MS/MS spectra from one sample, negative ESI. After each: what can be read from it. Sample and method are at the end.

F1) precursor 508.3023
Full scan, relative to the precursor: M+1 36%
- dominant: 283.263 [C18H35O2-] 508.303 [C24H47NO8P- (precursor)]
- minor: 152.995 [C3H6O5P-] 224.030 [C6H11NO6P-]
- trace: 223.027 163.942 411.422 428.882 259.945 340.975
Call: Ion C24H47NO8P-, likely [M-H]- of C24H48NO8P; structure open. Confidence 0.95. It comes off at 2.3 min. Collision energy 35.
Candidates for C24H48NO8P [M-H]-, with the chance of each: 0.20 CCCCCCCCCCCCCCCCCC(=O)OCC(O)COP(=O)(O)OCCNC=O (in silico); 0.04 CCCCCCCCCCCCCCCCCC(=O)OCC(COP(=O)(O)OCCN)OC=O; 0.76 not listed

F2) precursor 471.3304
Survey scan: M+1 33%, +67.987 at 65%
- dominant: 227.200 [C14H27O2-] 125.096 [C8H13O-] 471.331 [C26H47O7- (precursor)]
- major: 187.097 [C9H15O4-] 243.123 [C12H19O5-] 261.133 [C12H21O6-]
- minor: 139.006 97.065 [C6H9O-] 137.918 199.947
Call: Ion formula C26H47O7-; adduct and structure open. Confidence 0.99. It comes off at 2.2 min. Collision energy 35.

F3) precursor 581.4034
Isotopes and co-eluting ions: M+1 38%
- dominant: 581.403 [C33H57O8- (precursor)]
- major: 225.112 [C12H17O4-] 281.247 [C18H33O2-]
- minor: 243.122 [C12H19O5-] 181.122 [C11H17O2-] 99.008 [C4H3O3-] 317.159 [C15H25O7-] 207.101 [C12H15O3-] 199.133 [C11H19O3-] 125.096 [C8H13O-]
Call: Ion C33H57O8-, likely [M-H]- of C33H58O8; structure open. Confidence 0.99. It comes off at 2.4 min. Collision energy 35.

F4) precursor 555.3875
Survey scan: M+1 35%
- dominant: 555.388 [C31H55O8- (precursor)]
- major: 281.247 [C18H33O2-]
- minor: 155.107 [C9H15O2-] 171.102 [C9H15O3-] 255.232 [C16H31O2-] 291.143 [C13H23O7-] 273.133 [C13H21O6-] 217.107 [C10H17O5-] 199.097 [C10H15O4-] 199.133 [C11H19O3-]
Call: Ion formula C31H55O8-; adduct and structure open. Confidence 0.99. It comes off at 2.2 min. Collision energy 35.

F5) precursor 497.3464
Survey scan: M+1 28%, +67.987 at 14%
- dominant: 253.216 [C16H29O2-] 497.347 [C28H49O7- (precursor)] 125.097 [C8H13O-]
- major: 187.097 [C9H15O4-] 261.133 [C12H21O6-] 243.123 [C12H19O5-]
- trace: 97.065 [C6H9O-] 123.081 169.086 193.192
Call: Ion formula C28H49O7-; adduct and structure open. Confidence 0.99. It comes off at 2.3 min. Collision energy 35.

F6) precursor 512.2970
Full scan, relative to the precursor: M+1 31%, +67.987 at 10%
- dominant: 227.200 [C14H27O2-] 452.276 [C21H43NO7P- loss of C2H4O2]
- minor: 466.170 224.068 [C7H15NO5P-] 333.072 334.074
- trace: 512.299 [C23H47NO9P- (precursor)] 255.206 307.936 158.902
Call: Lipid: LPC 14:0 (C22H46NO7P, [M+HCOO]-). It comes off at 2.1 min. Collision energy 35.

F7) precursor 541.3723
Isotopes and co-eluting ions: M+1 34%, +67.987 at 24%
- dominant: 541.372 [C30H53O8- (precursor)] 297.242 [C18H33O3-]
- major: 125.096 [C8H13O-] 311.167 [C13H27O8-] 187.097 [C9H15O4-] 261.133 [C12H21O6-] 325.184 [C14H29O8-] 297.152 [C12H25O8-]
- minor: 465.247 495.295
Call: Ion C30H53O8-, likely [M-H]- of C30H54O8; structure open. Confidence 0.91. It comes off at 1.8 min. Collision energy 35.

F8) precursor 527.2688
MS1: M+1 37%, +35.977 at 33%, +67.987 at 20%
- dominant: 481.265 [C22H41O11- loss of CH2O2]
- major: 481.313 311.167 [C13H27O8-] 254.916 391.233 [C19H35O8-]
- minor: 265.147 186.928 319.211 [C16H31O6-] 297.242 [C18H33O3-] 322.903
Call: Ion formula C23H43O13-; adduct and structure open. Confidence 0.98. It comes off at 1.8 min. Collision energy 35.

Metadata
Sample origin: Homo sapiens
Mass spectrometer: Obitrap ID-X Tribrid
Sample: clinical group: deceased body donor; decomposition stage: Fresh; method: HILIC, negative ESI, metabolomics; time: 2-10 days (fresh, pre-placement); material: tibial bone
Data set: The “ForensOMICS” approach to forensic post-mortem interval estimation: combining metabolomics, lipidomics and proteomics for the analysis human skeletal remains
